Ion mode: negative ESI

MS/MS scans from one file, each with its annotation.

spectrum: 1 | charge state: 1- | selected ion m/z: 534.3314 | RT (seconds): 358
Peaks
271.2278 / 5% C16H31O3-
498.3552 / 100% C26H48N3O6- (HCl lost)
499.3584 / 30%
500.3613 / 5%
534.3318 / 10% C26H49ClN3O6- (precursor)
Result: C26H49ClN3O6-; most likely C26H49N3O6 as [M+Cl]-. No structure assigned. This ion alone may not settle the call.

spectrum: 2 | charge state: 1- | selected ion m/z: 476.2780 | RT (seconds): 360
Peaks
196.0382 / 9% C5H11NO5P-
279.2331 / 88% C18H31O2- (C5H12NO5P lost)
476.2793 / 100% C23H43NO7P- (precursor)
Result: C23H43NO7P-; most likely C23H44NO7P as [M-H]-. No structure assigned.

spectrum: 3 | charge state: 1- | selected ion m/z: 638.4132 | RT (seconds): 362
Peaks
73.0406 / 14% C2H5N2O-
88.0404 / 20% C3H6NO2-
129.0670 / 24% C5H9N2O2-
151.0878 / 22% C8H11N2O-
168.1143 / 58% C8H14N3O-
210.1613 / 19% C11H20N3O-
225.1357 / 17% C10H17N4O2-
228.1719 / 16% C11H22N3O2-
299.1725 / 100% C13H23N4O4-
341.2194 / 60% C16H29N4O4-
368.1944 / 22% C16H26N5O5-
594.3873 / 36% C30H52N5O7- (C2H4O lost)
608.4030 / 22% C31H54N5O7- (CH2O lost)
638.4166 / 20% C32H56N5O8- (precursor)
Result: C32H56N5O8-; most likely C32H57N5O8 as [M-H]-. No structure assigned.

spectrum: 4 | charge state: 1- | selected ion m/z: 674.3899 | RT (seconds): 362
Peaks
61.9881 / 23%
88.0404 / 25% C3H6NO2-
129.0672 / 24% C5H9N2O2-
151.0876 / 21% C8H11N2O-
168.1145 / 37% C8H14N3O-
193.1347 / 21% C11H17N2O-
210.1617 / 27% C11H20N3O-
228.1721 / 28% C11H22N3O2-
299.1727 / 33% C13H23N4O4-
341.2195 / 39% C16H29N4O4-
497.3707 / 35% C26H49N4O5- (C6H8ClNO3 lost)
594.3871 / 54% C30H52N5O7- (C2H5ClO lost)
608.4031 / 43% C31H54N5O7- (CH3ClO lost)
638.4145 / 100% C32H56N5O8- (HCl lost)
Result: The ion is C32H57ClN5O8-.

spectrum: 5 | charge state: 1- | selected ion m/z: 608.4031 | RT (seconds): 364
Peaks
73.0405 / 8% C2H5N2O-
88.0404 / 39% C3H6NO2-
115.0877 / 20% C5H11N2O-
129.1035 / 7% C6H13N2O-
154.0987 / 11% C7H12N3O-
159.0776 / 6% C6H11N2O3-
193.1348 / 6% C11H17N2O-
210.1615 / 12% C11H20N3O-
228.1719 / 15% C11H22N3O2-
267.1828 / 6% C13H23N4O2-
313.1888 / 8% C14H25N4O4-
327.2039 / 30% C15H27N4O4-
483.3552 / 6% C25H47N4O5- (C6H7NO2 lost)
608.4037 / 100% C31H54N5O7- (precursor)
Result: C31H54N5O7-; most likely C31H55N5O7 as [M-H]-. No structure assigned. Likely class: Peptidomimetics.
Structure candidates for C31H55N5O7 [M-H]-, most likely first: CCCCCCCCCC1CC(O)=NCC(O)=NC(C(C)C)C(O)=NC(CC(C)C)C(O)=NC(C)C(O)=NC(C)C(=O)O1: 0.06; CCCCCCCC(C)C1CC(=O)NCC(=O)NC(C(C)C)C(=O)NC(CC(C)C)C(=O)NC(C)C(=O)NC(C)C(=O)O1 (in silico): 0.04; something else: 0.90

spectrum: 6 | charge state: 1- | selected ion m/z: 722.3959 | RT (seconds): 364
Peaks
265.1481 / 100% C18H19NO-•
266.1515 / 13%
295.2280 / 18% C18H31O3-
476.2784 / 11% C27H40O7-•
564.3311 / 34%
565.3344 / 11%
608.4033 / 43% C31H54N5O7- (C2H3NaO4 lost)
609.4064 / 15%
644.3804 / 61%
645.3835 / 22%
646.3782 / 22%
654.4091 / 61% C32H56N5O9- (CHNaO2 lost)
655.4121 / 23%
671.3993 / 11% C33H57N3O11-•
Result: The ion is C33H57N5NaO11-. This ion alone may not settle the call.

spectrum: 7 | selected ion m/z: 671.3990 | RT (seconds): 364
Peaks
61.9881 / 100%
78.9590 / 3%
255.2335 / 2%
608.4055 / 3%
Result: No confident match or formula.

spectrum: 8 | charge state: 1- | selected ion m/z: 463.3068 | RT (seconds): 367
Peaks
107.0503 / 10% C7H7O-
109.0660 / 4% C7H9O-
357.3166 / 5% C25H41O- (C2H2O5 lost)
401.3068 / 13% C26H41O3- (CH2O3 lost)
445.2965 / 7% C27H41O5- (H2O lost)
463.3075 / 100% C27H43O6- (precursor)
Result: The ion is C27H43O6-.

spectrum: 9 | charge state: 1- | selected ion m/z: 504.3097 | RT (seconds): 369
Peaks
78.9589 / 6% O3P-
168.0433 / 2%
224.0696 / 8% C7H15NO5P-
242.0801 / 2%
279.2332 / 91% C18H31O2-
504.3105 / 100% C25H47NO7P- (precursor)
Result: C25H47NO7P-; most likely C25H48NO7P as [M-H]-. No structure assigned.
Structure candidates for C25H48NO7P [M-H]-, most likely first: CCCCCC=CCC=CCCCCCCCC(=O)OCC(O)COP(=O)(O)OCCN(C)C (in silico): 0.13; CCCCCC=CCC=CCCCCCCCC(=O)OC(CO)COP(=O)(O)OCCN(C)C: 0.13; something else: 0.74

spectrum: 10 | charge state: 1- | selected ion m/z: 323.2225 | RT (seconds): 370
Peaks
109.0659 / 12% C7H9O-
261.2223 / 17% C18H29O- (CH2O3 lost)
279.2330 / 19% C18H31O2- (CO2 lost)
323.2229 / 100% C19H31O4- (precursor)
Result: C19H31O4-; most likely C19H32O4 as [M-H]-. No structure assigned.

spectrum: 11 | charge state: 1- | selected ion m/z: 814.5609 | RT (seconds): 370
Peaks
155.1075 / 3%
183.1024 / 20% C10H15O3-
224.0694 / 2%
277.2172 / 6% C18H29O2-
279.2330 / 34% C18H31O2-
295.2280 / 100% C18H31O3-
504.3102 / 53% C25H47NO7P-
814.5629 / 45% C44H81NO10P- (precursor)
Result: The ion is C44H81NO10P-.

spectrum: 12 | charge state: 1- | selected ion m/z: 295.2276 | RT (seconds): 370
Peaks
139.1129 / 2% C9H15O- (C9H16O2 lost)
155.1078 / 4% C9H15O2- (C9H16O lost)
171.1028 / 1% C9H15O3- (C9H16 lost)
183.1027 / 22% C10H15O3- (C8H16 lost)
277.2175 / 4% C18H29O2- (H2O lost)
295.2278 / 100% C18H31O3- (precursor)
Result: The ion is C18H31O3-.

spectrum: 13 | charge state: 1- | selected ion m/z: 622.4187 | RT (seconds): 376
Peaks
72.0453 / 9% C3H6NO-
88.0404 / 21% C3H6NO2-
115.0877 / 11% C5H11N2O-
129.0670 / 12% C5H9N2O2-
129.1033 / 13% C6H13N2O-
193.1344 / 18% C11H17N2O-
210.1611 / 30% C11H20N3O-
228.1716 / 23% C11H22N3O2-
267.1822 / 11%
341.2192 / 100% C16H29N4O4-
355.2349 / 23% C17H31N4O4-
396.2249 / 11% C18H30N5O5-
497.3708 / 18% C26H49N4O5- (C6H7NO2 lost)
622.4186 / 49% C32H56N5O7- (precursor)
Result: C32H56N5O7-; most likely C32H57N5O7 as [M-H]-. No structure assigned.

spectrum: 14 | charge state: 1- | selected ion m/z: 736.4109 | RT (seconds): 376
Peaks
68.9955 / 31% CH2NaO2-
112.9857 / 100% C2H2NaO4-
622.4180 / 3%
736.4120 / 18% C34H59N5NaO11- (precursor)
Result: The ion is C34H59N5NaO11-. This ion alone may not settle the call.

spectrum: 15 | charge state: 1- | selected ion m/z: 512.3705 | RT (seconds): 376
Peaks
72.0453 / 20% C3H6NO-
130.0876 / 59% C6H12NO2-
185.1662 / 32% C10H21N2O-
242.1880 / 16% C12H24N3O2-
342.2035 / 35% C16H28N3O5- (C11H22O lost)
512.3712 / 100% C27H50N3O6- (precursor)
Result: C27H50N3O6-; most likely C27H51N3O6 as [M-H]-. No structure assigned.

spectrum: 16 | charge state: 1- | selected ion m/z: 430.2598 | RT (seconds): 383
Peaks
72.0089 / 23% C2H2NO2-
74.0245 / 18% C2H4NO2-
118.0511 / 48% C4H8NO3-
161.0609 / 32% C10H9O2-
273.2227 / 36% C19H29O- (C6H7NO4 lost)
287.2383 / 36% C20H31O- (C5H5NO4 lost)
300.2333 / 30% C20H30NO- (C5H6O4 lost)
368.2605 / 19% C24H34NO2- (CH2O3 lost)
386.2710 / 41% C24H36NO3- (CO2 lost)
430.2599 / 100% C25H36NO5- (precursor)
Result: Best ion formula, uncertain: C25H36NO5-.

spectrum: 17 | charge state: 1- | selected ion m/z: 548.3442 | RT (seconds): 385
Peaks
59.0135 / 50% C2H3O2-
71.0137 / 51% C3H3O2-
89.0245 / 50% C3H5O3-
101.0246 / 27% C4H5O3-
113.0247 / 17% C5H5O3-
119.0350 / 24% C4H7O4-
253.2540 / 25% C17H33O-
324.2910 / 51% C20H38NO2-
368.2808 / 100% C21H38NO4- (C6H12O6 lost)
548.3444 / 91% C27H50NO10- (precursor)
Result: The ion is C27H50NO10-.

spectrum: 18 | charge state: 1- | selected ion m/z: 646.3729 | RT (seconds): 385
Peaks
78.9590 / 74% O3P-
97.0659 / 16% C6H9O-
125.0972 / 100% C8H13O-
140.0118 / 23% C2H7NO4P-
152.9958 / 18% C3H6O5P-
187.0975 / 36% C9H15O4-
230.1399 / 17% C11H20NO4-
279.2328 / 22% C18H31O2-
366.1325 / 57% C14H25NO8P-
646.3734 / 100% C32H57NO10P- (precursor)
Result: The ion is C32H57NO10P-.

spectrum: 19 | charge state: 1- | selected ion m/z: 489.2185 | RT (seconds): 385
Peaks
116.0507 / 4% C8H6N-
156.0458 / 4% C10H6NO-
293.1084 / 4% C21H13N2- (C11H16O3 lost)
305.1085 / 12% C22H13N2- (C10H16O3 lost)
321.1042 / 2% C22H13N2O- (C10H16O2 lost)
337.0988 / 3% C22H13N2O2- (C10H16O lost)
348.0904 / 7% C23H12N2O2-•
349.0984 / 25% C23H13N2O2- (C9H16O lost)
377.0911 / 12%
391.1469 / 2%
401.1293 / 3% C27H17N2O2- (C5H12O lost)
419.1404 / 2% C27H19N2O3- (C5H10 lost)
446.1640 / 3% C29H22N2O3-•
489.2186 / 100% C32H29N2O3- (precursor)
Result: C32H29N2O3-; most likely C32H30N2O3 as [M-H]-. No structure assigned. Likely class: Prenol lipids.
Structure candidates for C32H30N2O3 [M-H]-, most likely first: Terrequinone A, C=CC(C)(C)c1[nH]c2ccccc2c1C1=C(O)C(=O)C(c2c[nH]c3ccccc23)=C(CC=C(C)C)C1=O: 0.19; C=CC(C)(C)c1[nH]c2ccccc2c1C1=C(CC=C(C)C)C(O)=C(c2c[nH]c3ccccc23)C(=O)C1=O: 0.11; C=CC(C)(C)n1cc(C2=C(O)C(=O)C(c3c[nH]c4ccccc34)=C(CC=C(C)C)C2=O)c2ccccc21 (in silico): 0.07; something else: 0.63

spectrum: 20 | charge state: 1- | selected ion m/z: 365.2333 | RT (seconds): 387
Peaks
243.1965 / 100% C14H27O3- (C7H6O2 lost)
244.1998 / 14%
271.2279 / 13%
362.2375 / 7%
365.2333 / 95% C21H33O5- (precursor)
Result: The ion is C21H33O5-.
Structure candidates for C21H34O5 [M-H]-, most likely first: 12-hydroxydodecyl 3-(3,4-dihydroxyphenyl)propanoate, O=C(CCc1ccc(O)c(O)c1)OCCCCCCCCCCCCO: 0.13; something else: 0.87

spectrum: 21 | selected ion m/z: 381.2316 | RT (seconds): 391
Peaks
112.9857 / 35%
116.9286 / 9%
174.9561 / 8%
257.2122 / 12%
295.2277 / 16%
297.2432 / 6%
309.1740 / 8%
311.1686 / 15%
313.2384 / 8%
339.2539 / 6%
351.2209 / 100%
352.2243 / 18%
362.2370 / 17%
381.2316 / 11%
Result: Not annotated.

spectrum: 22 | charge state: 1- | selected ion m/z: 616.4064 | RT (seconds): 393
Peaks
59.0135 / 60% C2H3O2-
71.0136 / 85% C3H3O2-
72.9929 / 17% C2HO3-
85.0294 / 17% C4H5O2-
89.0243 / 89% C3H5O3-
93.0345 / 16% C6H5O-
101.0245 / 53% C4H5O3-
113.0245 / 27% C5H5O3-
119.0351 / 53% C4H7O4-
179.0562 / 24% C6H11O6-
253.2540 / 19% C17H33O-
436.3433 / 63% C26H46NO4- (C6H12O6 lost)
454.3538 / 25% C26H48NO5- (C6H10O5 lost)
616.4067 / 100% C32H58NO10- (precursor)
Result: The ion is C32H58NO10-.

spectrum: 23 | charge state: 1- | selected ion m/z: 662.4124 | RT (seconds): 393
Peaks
58.0057 / 5%
59.0135 / 29% C2H3O2-
71.0137 / 27% C3H3O2-
72.9929 / 6% C2HO3-
85.0295 / 6% C4H5O2-
89.0245 / 20% C3H5O3-
101.0246 / 13% C4H5O3-
113.0243 / 8% C5H5O3-
119.0350 / 11% C4H7O4-
179.0562 / 8% C6H11O6-
253.2533 / 9% C17H33O-
436.3427 / 21% C26H46NO4-
454.3530 / 7% C26H48NO5-
616.4068 / 100% C32H58NO10- (CH2O2 lost)
Result: The ion is C33H60NO12-.

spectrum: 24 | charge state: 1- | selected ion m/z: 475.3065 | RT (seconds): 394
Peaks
59.0134 / 27% C2H3O2-
123.0817 / 39% C8H11O-
129.0559 / 37% C6H9O3-
167.0715 / 39% C9H11O3-
185.0819 / 31% C9H13O4-
279.2329 / 58% C18H31O2- (C10H12O4 lost)
475.3062 / 100% C28H43O6- (precursor)
Result: The ion is C28H43O6-.

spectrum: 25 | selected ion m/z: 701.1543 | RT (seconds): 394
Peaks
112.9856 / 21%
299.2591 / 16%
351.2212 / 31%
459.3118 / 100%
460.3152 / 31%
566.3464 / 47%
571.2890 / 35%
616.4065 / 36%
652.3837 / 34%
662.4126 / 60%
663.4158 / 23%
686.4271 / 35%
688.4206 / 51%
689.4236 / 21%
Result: Unknown.

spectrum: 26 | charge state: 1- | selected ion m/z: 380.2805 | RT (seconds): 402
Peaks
74.0247 / 100% C2H4NO2-
290.2492 / 8% C19H32NO- (C3H6O3 lost)
292.2648 / 6% C19H34NO- (C3H4O3 lost)
318.2440 / 14% C20H32NO2- (C2H6O2 lost)
336.2546 / 72% C20H34NO3- (C2H4O lost)
380.2809 / 48% C22H38NO4- (precursor)
Result: C22H38NO4-; most likely C22H39NO4 as [M-H]-. No structure assigned.

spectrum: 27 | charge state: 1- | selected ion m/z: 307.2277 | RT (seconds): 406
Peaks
96.9601 / 14%
149.0608 / 8% C9H9O2- (C10H22O lost)
261.2224 / 7% C18H29O- (CH2O2 lost)
289.2172 / 18% C19H29O2- (H2O lost)
307.2281 / 100% C19H31O3- (precursor)
Result: The ion is C19H31O3-.

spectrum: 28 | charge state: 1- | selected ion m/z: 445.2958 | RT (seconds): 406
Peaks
69.0344 / 7% C4H5O-
107.0503 / 5% C7H7O-
109.0660 / 62% C7H9O-
327.2692 / 3% C23H35O- (C4H6O4 lost)
329.2850 / 30% C23H37O- (C4H4O4 lost)
357.3162 / 7% C25H41O- (C2O4 lost)
383.2958 / 6% C26H39O2- (CH2O3 lost)
401.3061 / 29% C26H41O3- (CO2 lost)
445.2959 / 100% C27H41O5- (precursor)
Result: The ion is C27H41O5-.

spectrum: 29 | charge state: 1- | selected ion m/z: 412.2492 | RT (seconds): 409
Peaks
154.0663 / 61% C11H8N-
172.0768 / 12% C11H10NO-
184.0768 / 20% C12H10NO-
198.0924 / 16% C13H12NO-
210.0926 / 100% C14H12NO-
324.2336 / 17% C22H30NO- (C3H4O3 lost)
350.2492 / 87% C24H32NO- (CH2O3 lost)
368.2231 / 33% C23H30NO3- (C2H4O lost)
412.2489 / 66% C25H34NO4- (precursor)
Result: The ion is C25H34NO4-.

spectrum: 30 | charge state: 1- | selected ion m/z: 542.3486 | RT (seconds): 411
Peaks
71.0137 / 13% C3H3O2-
72.0089 / 73% C2H2NO2-
114.0196 / 22% C4H4NO3-
301.2538 / 16% C21H33O-
325.2543 / 22% C23H33O-
367.2642 / 14% C25H35O2- (C7H13NO4 lost)
382.3116 / 23% C26H40NO- (C6H8O5 lost)
398.3062 / 13% C26H40NO2- (C6H8O4 lost)
406.3118 / 17% C28H40NO- (C4H8O5 lost)
424.3224 / 37% C28H42NO2- (C4H6O4 lost)
454.3325 / 17% C29H44NO3- (C3H4O3 lost)
480.3485 / 100% C31H46NO3- (CH2O3 lost)
498.3651 / 19%
542.3493 / 81% C32H48NO6- (precursor)
Result: C32H48NO6-; most likely C32H49NO6 as [M-H]-. No structure assigned.
Structure candidates for C32H49NO6 [M-H]-, most likely first: C=C(C)C1CCC2(C(=O)O)CCC3(C)C(CCC4C5(C)CCC(O)C(C)(C(=O)NCC(=O)O)C5CCC43C)C12: 0.19; C=C(C)C1CCC2(C(=O)NCC(=O)O)CCC3(C)C(CCC4C5(C)CCC(O)C(C)(C(=O)O)C5CCC43C)C12: 0.04; something else: 0.77
